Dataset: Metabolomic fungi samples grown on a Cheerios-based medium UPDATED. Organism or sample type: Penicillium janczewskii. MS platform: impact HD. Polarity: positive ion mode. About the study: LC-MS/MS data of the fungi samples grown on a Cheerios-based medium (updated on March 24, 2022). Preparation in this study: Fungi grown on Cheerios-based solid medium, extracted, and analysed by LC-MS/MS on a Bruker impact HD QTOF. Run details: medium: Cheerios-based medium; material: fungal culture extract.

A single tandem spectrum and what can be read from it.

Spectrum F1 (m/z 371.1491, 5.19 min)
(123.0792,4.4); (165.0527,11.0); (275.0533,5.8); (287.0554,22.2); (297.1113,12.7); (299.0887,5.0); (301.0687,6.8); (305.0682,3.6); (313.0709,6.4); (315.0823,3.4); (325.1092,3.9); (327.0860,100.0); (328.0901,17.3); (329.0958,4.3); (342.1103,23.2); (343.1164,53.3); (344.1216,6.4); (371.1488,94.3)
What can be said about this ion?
Ion C21H23O6+, likely [M+H]+ of C21H22O6; structure open. Confidence 0.89.
Possible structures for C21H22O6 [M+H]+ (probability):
- 0.43 CCC1=C(O)c2c(oc(-c3ccc(O)c(O)c3)cc2=O)C(CC)(CC)C1=O
- 0.57 something else
Peak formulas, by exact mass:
- 371.1488: precursor
- 343.1164: C19H19O6+
- 342.1103: C19H18O6+•
- 327.0860: C18H15O6+
- 313.0709: C17H13O6+
- 301.0687: C16H13O6+
- 299.0887: C17H15O5+
- 297.1113: C18H17O4+
- 287.0554: C15H11O6+
- 275.0533: C14H11O6+
- 123.0792: C8H11O+
